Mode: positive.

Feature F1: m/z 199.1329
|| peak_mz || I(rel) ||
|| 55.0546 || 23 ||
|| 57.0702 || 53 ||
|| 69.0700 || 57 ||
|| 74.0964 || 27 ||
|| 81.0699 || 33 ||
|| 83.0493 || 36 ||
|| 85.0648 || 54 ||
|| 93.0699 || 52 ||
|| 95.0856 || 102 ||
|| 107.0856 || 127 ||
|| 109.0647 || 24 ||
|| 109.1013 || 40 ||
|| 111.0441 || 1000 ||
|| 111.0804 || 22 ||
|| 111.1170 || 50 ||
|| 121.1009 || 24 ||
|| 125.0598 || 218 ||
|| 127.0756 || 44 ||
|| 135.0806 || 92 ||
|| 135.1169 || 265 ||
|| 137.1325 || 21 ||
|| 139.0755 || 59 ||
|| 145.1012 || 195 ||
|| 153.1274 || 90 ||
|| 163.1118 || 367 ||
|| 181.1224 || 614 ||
Composition C11H19O3+; not identified further. Observed at 512 s.
Peaks: 181.1224 = C11H17O2+; 163.1118 = C11H15O+; 153.1274 = C10H17O+; 145.1012 = C11H13+; 139.0755 = C8H11O2+; 135.1169 = C10H15+; 135.0806 = C9H11O+; 127.0756 = C7H11O2+; 125.0598 = C7H9O2+; 111.1170 = C8H15+; 111.0441 = C6H7O2+; 109.1013 = C8H13+; 107.0856 = C8H11+; 95.0856 = C7H11+; 93.0699 = C7H9+; 85.0648 = C5H9O+; 69.0700 = C5H9+; 57.0702 = C4H9+

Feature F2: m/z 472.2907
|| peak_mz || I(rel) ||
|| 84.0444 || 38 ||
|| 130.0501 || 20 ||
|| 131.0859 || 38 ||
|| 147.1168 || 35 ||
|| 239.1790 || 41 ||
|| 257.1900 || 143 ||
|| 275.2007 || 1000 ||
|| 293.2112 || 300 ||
Composition C24H42NO8+; not identified further. Observed at 514 s.
Peaks: 293.2112 = C18H29O3+; 275.2007 = C18H27O2+; 257.1900 = C18H25O+; 239.1790 = C18H23+

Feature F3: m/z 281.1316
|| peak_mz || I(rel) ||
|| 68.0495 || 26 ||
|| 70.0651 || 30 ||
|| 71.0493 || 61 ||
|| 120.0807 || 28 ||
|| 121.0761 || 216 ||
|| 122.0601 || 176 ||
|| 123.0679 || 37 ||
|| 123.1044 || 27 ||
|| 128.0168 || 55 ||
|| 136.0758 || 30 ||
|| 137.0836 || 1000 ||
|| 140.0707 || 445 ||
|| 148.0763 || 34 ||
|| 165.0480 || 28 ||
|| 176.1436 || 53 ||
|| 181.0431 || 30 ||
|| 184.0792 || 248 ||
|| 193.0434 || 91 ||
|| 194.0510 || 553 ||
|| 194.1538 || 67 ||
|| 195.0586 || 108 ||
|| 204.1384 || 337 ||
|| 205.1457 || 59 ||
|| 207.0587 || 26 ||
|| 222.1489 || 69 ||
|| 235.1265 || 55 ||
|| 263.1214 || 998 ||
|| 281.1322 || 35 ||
Likely formula C14H20N2O2S ([M+H]+, ion C14H21N2O2S+). Observed at 507 s.
Peaks: 281.1322 = C14H21N2O2S+ (precursor); 263.1214 = C14H19N2OS+; 235.1265 = C13H19N2S+; 222.1489 = C13H20NO2+; 204.1384 = C13H18NO+; 195.0586 = C9H11N2OS+; 194.1538 = C12H20NO+; 194.0510 = C9H10N2OS+•; 193.0434 = C9H9N2OS+; 184.0792 = C9H14NOS+; 176.1436 = C12H18N+; 140.0707 = C7H10NO2+; 137.0836 = C8H11NO+•; 128.0168 = C5H6NOS+; 122.0601 = C7H8NO+; 121.0761 = C7H9N2+; 71.0493 = C4H7O+

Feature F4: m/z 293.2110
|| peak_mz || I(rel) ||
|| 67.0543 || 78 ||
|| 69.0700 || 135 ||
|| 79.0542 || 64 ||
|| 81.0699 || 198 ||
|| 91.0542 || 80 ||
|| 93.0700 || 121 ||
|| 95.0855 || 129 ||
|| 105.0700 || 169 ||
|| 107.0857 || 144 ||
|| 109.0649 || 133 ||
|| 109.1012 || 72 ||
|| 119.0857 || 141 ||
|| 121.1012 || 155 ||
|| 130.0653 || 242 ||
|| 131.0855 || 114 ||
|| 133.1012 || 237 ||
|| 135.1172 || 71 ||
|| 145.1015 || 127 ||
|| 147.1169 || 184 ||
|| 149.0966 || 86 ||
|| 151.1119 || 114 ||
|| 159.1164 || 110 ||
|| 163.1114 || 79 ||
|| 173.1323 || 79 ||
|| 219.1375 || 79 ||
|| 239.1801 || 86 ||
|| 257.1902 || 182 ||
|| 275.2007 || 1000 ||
Composition C18H29O3+; not identified further. Possibly an in-source product of F2. Observed at 513 s.
Peaks: 275.2007 = C18H27O2+; 257.1902 = C18H25O+; 239.1801 = C18H23+; 219.1375 = C14H19O2+; 173.1323 = C13H17+; 163.1114 = C11H15O+; 159.1164 = C12H15+; 151.1119 = C10H15O+; 149.0966 = C10H13O+; 147.1169 = C11H15+; 145.1015 = C11H13+; 135.1172 = C10H15+; 133.1012 = C10H13+; 131.0855 = C10H11+; 121.1012 = C9H13+; 119.0857 = C9H11+; 109.1012 = C8H13+; 109.0649 = C7H9O+; 107.0857 = C8H11+; 105.0700 = C8H9+; 95.0855 = C7H11+; 93.0700 = C7H9+; 91.0542 = C7H7+; 81.0699 = C6H9+; 79.0542 = C6H7+; 69.0700 = C5H9+; 67.0543 = C5H7+

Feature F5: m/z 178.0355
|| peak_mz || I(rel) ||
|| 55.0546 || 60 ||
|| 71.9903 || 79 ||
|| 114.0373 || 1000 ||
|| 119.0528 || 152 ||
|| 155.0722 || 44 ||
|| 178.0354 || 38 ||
[M+H]+ of sulforaphane (C6H11NOS2); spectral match. CS(=O)CCCCN=C=S. Belongs to Sulfoxides. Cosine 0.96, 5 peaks. Observed at 500 s.
Peaks: 178.0354 = C6H12NOS2+ (precursor); 119.0528 = C5H11OS+; 114.0373 = C5H8NS+; 71.9903 = C2H2NS+; 55.0546 = C4H7+

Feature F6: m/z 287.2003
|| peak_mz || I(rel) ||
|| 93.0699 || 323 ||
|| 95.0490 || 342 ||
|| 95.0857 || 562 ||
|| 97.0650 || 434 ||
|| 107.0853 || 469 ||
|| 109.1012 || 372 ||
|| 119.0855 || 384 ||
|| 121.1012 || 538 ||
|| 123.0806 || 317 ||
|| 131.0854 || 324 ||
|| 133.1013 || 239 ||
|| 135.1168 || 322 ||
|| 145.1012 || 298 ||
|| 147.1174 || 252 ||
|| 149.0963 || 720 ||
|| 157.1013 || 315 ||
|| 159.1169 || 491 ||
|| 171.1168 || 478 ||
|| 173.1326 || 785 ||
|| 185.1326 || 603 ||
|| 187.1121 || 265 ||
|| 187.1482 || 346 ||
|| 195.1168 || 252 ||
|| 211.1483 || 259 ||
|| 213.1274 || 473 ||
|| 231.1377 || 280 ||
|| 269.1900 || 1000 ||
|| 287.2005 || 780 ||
Composition C19H27O2+; not identified further. Observed at 493 s.
Peaks: 287.2005 = C19H27O2+ (precursor); 269.1900 = C19H25O+; 231.1377 = C15H19O2+; 213.1274 = C15H17O+; 211.1483 = C16H19+; 187.1482 = C14H19+; 187.1121 = C13H15O+; 185.1326 = C14H17+; 173.1326 = C13H17+; 171.1168 = C13H15+; 159.1169 = C12H15+; 157.1013 = C12H13+; 149.0963 = C10H13O+; 147.1174 = C11H15+; 145.1012 = C11H13+; 135.1168 = C10H15+; 133.1013 = C10H13+; 131.0854 = C10H11+; 123.0806 = C8H11O+; 121.1012 = C9H13+; 119.0855 = C9H11+; 109.1012 = C8H13+; 107.0853 = C8H11+; 97.0650 = C6H9O+; 95.0857 = C7H11+; 95.0490 = C6H7O+; 93.0699 = C7H9+
Ranked candidates: CC1=CC(O)CC(C)=CC(O)C(=O)C=CC2C(CC1)C2(C)C as [M+H-H2O]+ (0.05); CC12CCC3C(CC=C4CCCC(=O)C43C)C1CCC2=O as [M+H]+ (0.05); CC12CCC3C(CCC45CC(=O)CCC34C5)C1CCC2=O as [M+H]+ (0.04); CC1CC2=CC(=O)CCC2C2CCC3(C)C(=O)CCC3C12 as [M+H]+ (0.03); none of these (0.83)

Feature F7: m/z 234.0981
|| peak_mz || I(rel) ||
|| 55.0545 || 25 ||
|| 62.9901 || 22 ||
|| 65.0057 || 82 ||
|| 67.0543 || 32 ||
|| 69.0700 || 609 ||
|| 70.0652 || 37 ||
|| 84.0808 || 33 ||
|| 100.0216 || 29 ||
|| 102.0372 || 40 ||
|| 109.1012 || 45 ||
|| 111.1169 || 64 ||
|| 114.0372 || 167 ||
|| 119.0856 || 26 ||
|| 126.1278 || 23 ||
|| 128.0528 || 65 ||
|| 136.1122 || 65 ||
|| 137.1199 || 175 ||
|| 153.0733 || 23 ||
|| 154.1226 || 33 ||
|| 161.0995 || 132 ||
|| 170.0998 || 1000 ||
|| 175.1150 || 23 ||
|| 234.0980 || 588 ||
[M+H]+ of C10H19NOS2. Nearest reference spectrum 1-isothiocyanato-8-methanesulfinyloctane, C(CCCCCCCS(C)=O)N=C=S; the fit is partial, so an isomer is as likely. Class: Sulfoxides. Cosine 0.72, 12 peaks. Observed at 516 s.
Peaks: 234.0980 = C10H20NOS2+ (precursor); 175.1150 = C9H19OS+; 170.0998 = C9H16NS+; 161.0995 = C8H17OS+; 153.0733 = C9H13S+; 136.1122 = C9H14N+; 128.0528 = C6H10NS+; 126.1278 = C8H16N+; 119.0856 = C9H11+; 114.0372 = C5H8NS+

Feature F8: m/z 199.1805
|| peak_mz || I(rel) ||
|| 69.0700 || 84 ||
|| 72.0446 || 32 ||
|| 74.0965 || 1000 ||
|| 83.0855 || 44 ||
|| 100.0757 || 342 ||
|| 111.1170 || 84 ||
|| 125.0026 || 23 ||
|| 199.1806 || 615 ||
Likely formula C11H22N2O ([M+H]+, ion C11H23N2O+). Likely class: Organic carbonic acids and derivatives. Observed at 486 s.
Peaks: 199.1806 = C11H23N2O+ (precursor); 111.1170 = C8H15+; 100.0757 = C5H10NO+; 83.0855 = C6H11+; 74.0965 = C4H12N+; 69.0700 = C5H9+
Ranked candidates for C11H22N2O [M+H]+: 3-cyclohexyl-1,1-diethylurea, CCN(CC)C(=O)NC1CCCCC1 (0.20); none of these (0.80)

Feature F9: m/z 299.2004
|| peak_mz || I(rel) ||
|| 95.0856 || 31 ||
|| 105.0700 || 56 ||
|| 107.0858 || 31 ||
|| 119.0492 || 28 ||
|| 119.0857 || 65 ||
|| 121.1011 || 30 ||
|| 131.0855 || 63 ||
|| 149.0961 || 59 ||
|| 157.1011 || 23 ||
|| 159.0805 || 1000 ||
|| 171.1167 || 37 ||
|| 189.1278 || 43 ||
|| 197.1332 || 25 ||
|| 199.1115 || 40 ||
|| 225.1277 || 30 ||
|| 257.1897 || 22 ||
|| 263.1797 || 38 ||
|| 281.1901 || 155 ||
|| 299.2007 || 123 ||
Composition C20H27O2+; not identified further. Observed at 510 s.
Peaks: 299.2007 = C20H27O2+ (precursor); 281.1901 = C20H25O+; 189.1278 = C13H17O+; 159.0805 = C11H11O+; 149.0961 = C10H13O+; 131.0855 = C10H11+; 119.0857 = C9H11+; 105.0700 = C8H9+

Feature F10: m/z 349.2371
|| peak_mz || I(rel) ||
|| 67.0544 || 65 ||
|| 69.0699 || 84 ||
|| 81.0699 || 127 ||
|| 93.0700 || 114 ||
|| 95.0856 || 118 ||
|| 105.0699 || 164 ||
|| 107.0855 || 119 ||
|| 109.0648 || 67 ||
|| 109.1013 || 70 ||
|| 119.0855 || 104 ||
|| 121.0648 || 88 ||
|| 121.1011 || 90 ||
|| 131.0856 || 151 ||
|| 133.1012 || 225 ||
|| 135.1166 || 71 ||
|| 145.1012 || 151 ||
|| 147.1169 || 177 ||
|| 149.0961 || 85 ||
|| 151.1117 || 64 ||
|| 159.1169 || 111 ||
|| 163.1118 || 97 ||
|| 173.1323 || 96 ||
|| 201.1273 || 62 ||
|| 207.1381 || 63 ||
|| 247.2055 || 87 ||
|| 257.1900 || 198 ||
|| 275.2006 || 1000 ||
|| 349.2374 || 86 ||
Composition C21H33O4+; not identified further. May be an in-source fragment. Observed at 491 s.
Peaks: 349.2374 = C21H33O4+ (precursor); 275.2006 = C18H27O2+; 257.1900 = C18H25O+; 247.2055 = C17H27O+; 207.1381 = C13H19O2+; 201.1273 = C14H17O+; 173.1323 = C13H17+; 163.1118 = C11H15O+; 159.1169 = C12H15+; 151.1117 = C10H15O+; 149.0961 = C10H13O+; 147.1169 = C11H15+; 145.1012 = C11H13+; 135.1166 = C10H15+; 133.1012 = C10H13+; 131.0856 = C10H11+; 121.1011 = C9H13+; 121.0648 = C8H9O+; 119.0855 = C9H11+; 109.1013 = C8H13+; 109.0648 = C7H9O+; 107.0855 = C8H11+; 105.0699 = C8H9+; 95.0856 = C7H11+; 93.0700 = C7H9+; 81.0699 = C6H9+; 69.0699 = C5H9+; 67.0544 = C5H7+

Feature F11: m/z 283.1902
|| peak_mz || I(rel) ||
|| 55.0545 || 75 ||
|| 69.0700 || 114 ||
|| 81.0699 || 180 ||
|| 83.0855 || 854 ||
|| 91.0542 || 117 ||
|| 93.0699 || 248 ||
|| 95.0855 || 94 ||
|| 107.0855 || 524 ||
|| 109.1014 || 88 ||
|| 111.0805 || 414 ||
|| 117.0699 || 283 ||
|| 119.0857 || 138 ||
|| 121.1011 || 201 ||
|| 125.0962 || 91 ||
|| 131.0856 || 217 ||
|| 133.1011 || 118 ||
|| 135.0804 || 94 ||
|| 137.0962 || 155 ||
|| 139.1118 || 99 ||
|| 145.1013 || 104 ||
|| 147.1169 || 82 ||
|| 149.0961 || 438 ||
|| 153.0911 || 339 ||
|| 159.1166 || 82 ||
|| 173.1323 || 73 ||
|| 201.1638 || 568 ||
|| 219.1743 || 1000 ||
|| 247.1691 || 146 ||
Composition C16H27O4+; not identified further. Observed at 507 s.
Peaks: 247.1691 = C16H23O2+; 219.1743 = C15H23O+; 201.1638 = C15H21+; 173.1323 = C13H17+; 153.0911 = C9H13O2+; 149.0961 = C10H13O+; 147.1169 = C11H15+; 145.1013 = C11H13+; 139.1118 = C9H15O+; 137.0962 = C9H13O+; 135.0804 = C9H11O+; 133.1011 = C10H13+; 131.0856 = C10H11+; 125.0962 = C8H13O+; 121.1011 = C9H13+; 119.0857 = C9H11+; 117.0699 = C9H9+; 111.0805 = C7H11O+; 109.1014 = C8H13+; 107.0855 = C8H11+; 95.0855 = C7H11+; 93.0699 = C7H9+; 91.0542 = C7H7+; 83.0855 = C6H11+; 81.0699 = C6H9+; 69.0700 = C5H9+; 55.0545 = C4H7+

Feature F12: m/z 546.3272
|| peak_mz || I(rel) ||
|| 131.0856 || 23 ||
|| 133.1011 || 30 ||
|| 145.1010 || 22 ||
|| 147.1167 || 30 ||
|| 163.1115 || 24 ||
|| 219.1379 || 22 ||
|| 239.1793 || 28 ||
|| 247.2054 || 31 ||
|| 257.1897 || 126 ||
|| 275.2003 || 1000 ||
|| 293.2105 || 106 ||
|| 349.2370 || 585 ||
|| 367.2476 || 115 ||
Likely formula C27H44O10 ([M+NH4]+, ion C27H48NO10+). Likely class: Fatty Acyls. Observed at 501 s.
Peaks: 367.2476 = C21H35O5+; 349.2370 = C21H33O4+; 293.2105 = C18H29O3+; 275.2003 = C18H27O2+; 257.1897 = C18H25O+

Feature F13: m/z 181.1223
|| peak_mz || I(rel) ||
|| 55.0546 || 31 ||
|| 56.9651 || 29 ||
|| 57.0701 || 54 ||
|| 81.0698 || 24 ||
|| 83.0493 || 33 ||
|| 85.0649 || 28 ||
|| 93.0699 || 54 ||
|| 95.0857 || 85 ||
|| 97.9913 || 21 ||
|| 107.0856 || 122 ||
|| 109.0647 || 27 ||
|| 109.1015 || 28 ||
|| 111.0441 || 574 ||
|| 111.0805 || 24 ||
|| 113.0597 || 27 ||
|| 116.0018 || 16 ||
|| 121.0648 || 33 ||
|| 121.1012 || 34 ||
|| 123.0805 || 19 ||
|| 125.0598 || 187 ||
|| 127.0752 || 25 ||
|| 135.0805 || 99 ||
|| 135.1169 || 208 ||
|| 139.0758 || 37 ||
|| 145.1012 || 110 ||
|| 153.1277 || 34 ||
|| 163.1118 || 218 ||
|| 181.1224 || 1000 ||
Composition C11H17O2+; not identified further. Observed at 512 s.
Peaks: 181.1224 = C11H17O2+ (precursor); 163.1118 = C11H15O+; 153.1277 = C10H17O+; 145.1012 = C11H13+; 139.0758 = C8H11O2+; 135.1169 = C10H15+; 135.0805 = C9H11O+; 127.0752 = C7H11O2+; 125.0598 = C7H9O2+; 121.1012 = C9H13+; 121.0648 = C8H9O+; 113.0597 = C6H9O2+; 111.0805 = C7H11O+; 111.0441 = C6H7O2+; 109.1015 = C8H13+; 109.0647 = C7H9O+; 107.0856 = C8H11+; 95.0857 = C7H11+; 93.0699 = C7H9+; 85.0649 = C5H9O+; 83.0493 = C5H7O+; 81.0698 = C6H9+; 57.0701 = C4H9+; 55.0546 = C4H7+

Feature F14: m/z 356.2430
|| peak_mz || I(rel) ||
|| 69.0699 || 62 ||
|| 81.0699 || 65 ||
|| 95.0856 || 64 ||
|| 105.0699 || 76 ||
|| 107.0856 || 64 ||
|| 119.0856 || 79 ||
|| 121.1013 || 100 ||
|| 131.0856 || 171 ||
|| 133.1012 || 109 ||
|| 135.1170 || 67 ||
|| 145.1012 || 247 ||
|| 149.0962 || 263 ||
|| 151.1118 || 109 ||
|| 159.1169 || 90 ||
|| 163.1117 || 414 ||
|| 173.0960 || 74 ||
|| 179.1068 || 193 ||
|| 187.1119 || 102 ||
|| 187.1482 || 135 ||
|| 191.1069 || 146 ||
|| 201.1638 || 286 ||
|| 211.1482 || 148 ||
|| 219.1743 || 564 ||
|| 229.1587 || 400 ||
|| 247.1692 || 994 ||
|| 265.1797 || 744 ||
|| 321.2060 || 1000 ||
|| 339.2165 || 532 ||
Likely formula C19H30O5 ([M+NH4]+, ion C19H34NO5+). Observed at 501 s.
Peaks: 339.2165 = C19H31O5+; 321.2060 = C19H29O4+; 265.1797 = C16H25O3+; 247.1692 = C16H23O2+; 229.1587 = C16H21O+; 219.1743 = C15H23O+; 211.1482 = C16H19+; 191.1069 = C12H15O2+; 187.1482 = C14H19+; 187.1119 = C13H15O+; 179.1068 = C11H15O2+; 173.0960 = C12H13O+; 163.1117 = C11H15O+; 159.1169 = C12H15+; 151.1118 = C10H15O+; 149.0962 = C10H13O+; 145.1012 = C11H13+; 135.1170 = C10H15+; 133.1012 = C10H13+; 131.0856 = C10H11+; 121.1013 = C9H13+; 119.0856 = C9H11+; 107.0856 = C8H11+; 105.0699 = C8H9+; 95.0856 = C7H11+; 81.0699 = C6H9+; 69.0699 = C5H9+
Ranked candidates for C19H30O5 [M+NH4]+: CCC=CCC1C(=O)C=CC1CCCCCC(=O)OCC(O)CO (in silico) (0.13); none of these (0.87)

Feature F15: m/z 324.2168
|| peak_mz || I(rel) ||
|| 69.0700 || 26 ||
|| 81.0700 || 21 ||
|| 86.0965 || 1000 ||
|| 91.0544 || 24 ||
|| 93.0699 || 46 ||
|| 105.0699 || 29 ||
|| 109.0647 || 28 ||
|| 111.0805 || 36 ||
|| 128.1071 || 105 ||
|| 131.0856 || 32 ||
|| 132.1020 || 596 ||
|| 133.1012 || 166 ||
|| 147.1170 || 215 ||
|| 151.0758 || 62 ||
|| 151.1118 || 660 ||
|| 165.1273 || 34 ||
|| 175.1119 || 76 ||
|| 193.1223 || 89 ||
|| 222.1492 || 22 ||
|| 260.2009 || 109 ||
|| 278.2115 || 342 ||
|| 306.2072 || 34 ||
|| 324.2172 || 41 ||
Level 2: JA-L-Ile | C18H29NO4 | [M+H]+ | CCC=CCC1C(=O)CCC1CC(=O)NC(C(=O)O)C(C)CC No standard was run, so an isomer is possible. (Organic acids and derivatives > Carboxylic acids and derivatives). Observed at 518 s.
Peaks: 324.2172 = C18H30NO4+ (precursor); 306.2072 = C18H28NO3+; 278.2115 = C17H28NO2+; 260.2009 = C17H26NO+; 222.1492 = C13H20NO2+; 193.1223 = C12H17O2+; 175.1119 = C12H15O+; 165.1273 = C11H17O+; 151.1118 = C10H15O+; 151.0758 = C9H11O2+; 147.1170 = C11H15+; 133.1012 = C10H13+; 132.1020 = C6H14NO2+; 131.0856 = C10H11+; 128.1071 = C7H14NO+; 109.0647 = C7H9O+; 105.0699 = C8H9+; 93.0699 = C7H9+; 91.0544 = C7H7+; 86.0965 = C5H12N+; 81.0700 = C6H9+; 69.0700 = C5H9+

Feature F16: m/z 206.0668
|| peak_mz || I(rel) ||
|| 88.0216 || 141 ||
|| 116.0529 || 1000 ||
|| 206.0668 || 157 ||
Likely formula C8H15NOS2 ([M+H]+, ion C8H16NOS2+). Observed at 508 s.
Peaks: 206.0668 = C8H16NOS2+ (precursor); 116.0529 = C5H10NS+; 88.0216 = C3H6NS+
Ranked candidates for C8H15NOS2 [M+H]+: oxiran-2-ylmethyl N,N-diethylcarbamodithioate, CCN(CC)C(=S)SCC1CO1 (0.17); 2-oxopropyl N,N-diethylcarbamodithioate, CCN(CC)C(=S)SCC(C)=O (0.09); none of these (0.74)

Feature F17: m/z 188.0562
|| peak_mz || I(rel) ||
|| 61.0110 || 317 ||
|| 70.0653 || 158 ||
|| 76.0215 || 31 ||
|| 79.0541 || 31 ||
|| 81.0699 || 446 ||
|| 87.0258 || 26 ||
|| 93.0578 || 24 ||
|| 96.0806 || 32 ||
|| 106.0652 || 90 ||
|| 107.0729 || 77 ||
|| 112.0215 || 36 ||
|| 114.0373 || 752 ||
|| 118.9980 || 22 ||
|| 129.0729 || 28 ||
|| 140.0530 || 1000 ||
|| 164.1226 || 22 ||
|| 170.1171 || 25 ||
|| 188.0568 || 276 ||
Composition C8H14NS2+; not identified further. Observed at 516 s.
Peaks: 188.0568 = C8H14NS2+ (precursor); 140.0530 = C7H10NS+; 114.0373 = C5H8NS+; 106.0652 = C7H8N+; 81.0699 = C6H9+; 70.0653 = C4H8N+; 61.0110 = C2H5S+

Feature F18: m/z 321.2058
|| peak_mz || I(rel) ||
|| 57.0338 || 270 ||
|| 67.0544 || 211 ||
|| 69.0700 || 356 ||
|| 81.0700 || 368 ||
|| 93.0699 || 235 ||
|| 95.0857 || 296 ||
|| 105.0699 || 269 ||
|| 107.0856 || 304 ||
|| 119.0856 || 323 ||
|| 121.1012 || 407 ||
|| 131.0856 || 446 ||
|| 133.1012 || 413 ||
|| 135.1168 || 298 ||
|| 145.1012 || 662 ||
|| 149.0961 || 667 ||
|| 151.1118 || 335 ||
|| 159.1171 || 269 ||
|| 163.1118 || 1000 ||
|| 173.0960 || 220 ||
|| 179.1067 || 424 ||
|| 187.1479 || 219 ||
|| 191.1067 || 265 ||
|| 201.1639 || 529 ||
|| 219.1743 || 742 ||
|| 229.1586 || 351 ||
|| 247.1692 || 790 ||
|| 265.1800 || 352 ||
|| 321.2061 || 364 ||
Composition C19H29O4+; not identified further. May be an in-source fragment. Observed at 500 s.
Peaks: 321.2061 = C19H29O4+ (precursor); 265.1800 = C16H25O3+; 247.1692 = C16H23O2+; 229.1586 = C16H21O+; 219.1743 = C15H23O+; 201.1639 = C15H21+; 191.1067 = C12H15O2+; 187.1479 = C14H19+; 179.1067 = C11H15O2+; 173.0960 = C12H13O+; 163.1118 = C11H15O+; 159.1171 = C12H15+; 151.1118 = C10H15O+; 149.0961 = C10H13O+; 145.1012 = C11H13+; 135.1168 = C10H15+; 133.1012 = C10H13+; 131.0856 = C10H11+; 121.1012 = C9H13+; 119.0856 = C9H11+; 107.0856 = C8H11+; 105.0699 = C8H9+; 95.0857 = C7H11+; 93.0699 = C7H9+; 81.0700 = C6H9+; 69.0700 = C5H9+; 67.0544 = C5H7+; 57.0338 = C3H5O+

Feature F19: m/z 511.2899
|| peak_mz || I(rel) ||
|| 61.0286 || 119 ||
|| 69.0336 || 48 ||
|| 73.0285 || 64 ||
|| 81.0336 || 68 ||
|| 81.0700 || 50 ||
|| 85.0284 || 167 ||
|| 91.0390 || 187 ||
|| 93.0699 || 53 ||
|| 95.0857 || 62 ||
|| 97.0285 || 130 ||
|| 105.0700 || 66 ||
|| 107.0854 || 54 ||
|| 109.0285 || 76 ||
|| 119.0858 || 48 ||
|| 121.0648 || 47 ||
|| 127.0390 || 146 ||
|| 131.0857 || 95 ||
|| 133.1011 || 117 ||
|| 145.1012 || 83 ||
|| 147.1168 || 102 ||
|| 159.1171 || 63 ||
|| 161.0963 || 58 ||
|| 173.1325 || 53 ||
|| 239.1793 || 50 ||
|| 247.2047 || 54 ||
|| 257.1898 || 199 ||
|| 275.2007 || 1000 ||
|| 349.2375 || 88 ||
Composition C27H43O9+; not identified further. Observed at 491 s.
Peaks: 349.2375 = C21H33O4+; 275.2007 = C18H27O2+; 257.1898 = C18H25O+; 239.1793 = C18H23+; 173.1325 = C13H17+; 161.0963 = C11H13O+; 159.1171 = C12H15+; 147.1168 = C11H15+; 145.1012 = C11H13+; 133.1011 = C10H13+; 131.0857 = C10H11+; 127.0390 = C6H7O3+; 121.0648 = C8H9O+; 119.0858 = C9H11+; 109.0285 = C6H5O2+; 107.0854 = C8H11+; 105.0700 = C8H9+; 97.0285 = C5H5O2+; 95.0857 = C7H11+; 93.0699 = C7H9+; 91.0390 = C3H7O3+; 85.0284 = C4H5O2+; 81.0700 = C6H9+; 81.0336 = C5H5O+; 73.0285 = C3H5O2+; 69.0336 = C4H5O+; 61.0286 = C2H5O2+
Ranked candidates for C27H44O10 [M+H-H2O]+: CCC=CCC1C(=O)C=CC1CCCCCCCC(=O)OCC(O)COC1OC(CO)C(O)C(O)C1O (0.14); none of these (0.86)

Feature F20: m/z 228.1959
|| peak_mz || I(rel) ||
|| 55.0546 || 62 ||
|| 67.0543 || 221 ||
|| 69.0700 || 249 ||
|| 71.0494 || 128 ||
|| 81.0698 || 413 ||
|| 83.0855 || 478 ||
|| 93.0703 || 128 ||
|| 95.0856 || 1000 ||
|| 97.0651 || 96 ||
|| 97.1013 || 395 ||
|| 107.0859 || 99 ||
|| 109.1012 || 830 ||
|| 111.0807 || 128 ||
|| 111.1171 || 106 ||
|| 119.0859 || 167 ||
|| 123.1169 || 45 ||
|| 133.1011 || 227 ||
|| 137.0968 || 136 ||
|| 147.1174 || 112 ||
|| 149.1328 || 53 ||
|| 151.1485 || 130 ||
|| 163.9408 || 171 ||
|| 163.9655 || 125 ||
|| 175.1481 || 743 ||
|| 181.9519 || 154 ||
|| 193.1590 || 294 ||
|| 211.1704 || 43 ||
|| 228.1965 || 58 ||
Composition C13H26NO2+; not identified further. Likely class: Fatty Acyls. Observed at 516 s.
Peaks: 228.1965 = C13H26NO2+ (precursor); 193.1590 = C13H21O+; 175.1481 = C13H19+; 151.1485 = C11H19+; 149.1328 = C11H17+; 147.1174 = C11H15+; 133.1011 = C10H13+; 123.1169 = C9H15+; 119.0859 = C9H11+; 111.1171 = C8H15+; 111.0807 = C7H11O+; 109.1012 = C8H13+; 107.0859 = C8H11+; 97.1013 = C7H13+; 97.0651 = C6H9O+; 95.0856 = C7H11+; 93.0703 = C7H9+; 83.0855 = C6H11+; 81.0698 = C6H9+; 71.0494 = C4H7O+; 69.0700 = C5H9+; 67.0543 = C5H7+; 55.0546 = C4H7+

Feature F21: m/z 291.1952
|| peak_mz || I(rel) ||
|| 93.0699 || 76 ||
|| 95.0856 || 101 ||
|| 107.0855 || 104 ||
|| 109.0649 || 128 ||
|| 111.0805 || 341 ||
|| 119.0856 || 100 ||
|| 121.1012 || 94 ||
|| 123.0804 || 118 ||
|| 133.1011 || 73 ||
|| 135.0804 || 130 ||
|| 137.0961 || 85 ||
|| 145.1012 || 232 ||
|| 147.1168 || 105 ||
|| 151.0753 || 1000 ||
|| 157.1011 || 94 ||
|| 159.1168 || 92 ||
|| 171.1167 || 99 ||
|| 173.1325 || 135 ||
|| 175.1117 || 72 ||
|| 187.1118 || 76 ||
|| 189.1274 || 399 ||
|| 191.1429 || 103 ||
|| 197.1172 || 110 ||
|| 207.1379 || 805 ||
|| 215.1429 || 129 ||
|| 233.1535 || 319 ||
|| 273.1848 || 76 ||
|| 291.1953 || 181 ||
Composition C18H27O3+; not identified further. Observed at 505 s.
Peaks: 291.1953 = C18H27O3+ (precursor); 273.1848 = C18H25O2+; 233.1535 = C15H21O2+; 215.1429 = C15H19O+; 207.1379 = C13H19O2+; 197.1172 = C11H17O3+; 191.1429 = C13H19O+; 189.1274 = C13H17O+; 187.1118 = C13H15O+; 175.1117 = C12H15O+; 173.1325 = C13H17+; 171.1167 = C13H15+; 159.1168 = C12H15+; 157.1011 = C12H13+; 151.0753 = C9H11O2+; 147.1168 = C11H15+; 145.1012 = C11H13+; 137.0961 = C9H13O+; 135.0804 = C9H11O+; 133.1011 = C10H13+; 123.0804 = C8H11O+; 121.1012 = C9H13+; 119.0856 = C9H11+; 111.0805 = C7H11O+; 109.0649 = C7H9O+; 107.0855 = C8H11+; 95.0856 = C7H11+; 93.0699 = C7H9+

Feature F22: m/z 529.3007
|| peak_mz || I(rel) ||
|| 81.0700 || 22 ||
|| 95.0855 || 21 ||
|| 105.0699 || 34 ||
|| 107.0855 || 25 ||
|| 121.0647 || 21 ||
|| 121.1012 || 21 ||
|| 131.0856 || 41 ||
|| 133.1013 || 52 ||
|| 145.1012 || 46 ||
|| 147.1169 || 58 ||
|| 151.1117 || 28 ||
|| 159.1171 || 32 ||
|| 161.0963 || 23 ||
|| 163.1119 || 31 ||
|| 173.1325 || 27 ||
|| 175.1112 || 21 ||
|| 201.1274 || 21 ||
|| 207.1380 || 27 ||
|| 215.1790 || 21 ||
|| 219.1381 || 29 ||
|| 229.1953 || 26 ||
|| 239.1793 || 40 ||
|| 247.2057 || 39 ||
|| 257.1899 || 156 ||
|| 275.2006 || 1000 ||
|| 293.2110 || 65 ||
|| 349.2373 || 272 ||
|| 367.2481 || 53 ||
Likely formula C27H44O10 ([M+H]+, ion C27H45O10+). Likely class: Fatty Acyls. Observed at 502 s.
Peaks: 367.2481 = C21H35O5+; 349.2373 = C21H33O4+; 293.2110 = C18H29O3+; 275.2006 = C18H27O2+; 257.1899 = C18H25O+; 147.1169 = C11H15+; 145.1012 = C11H13+; 133.1013 = C10H13+; 131.0856 = C10H11+

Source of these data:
Species: Arabidopsis thaliana
MS platform: Q Exactive
Genotype: tt4-2 mutant
Project: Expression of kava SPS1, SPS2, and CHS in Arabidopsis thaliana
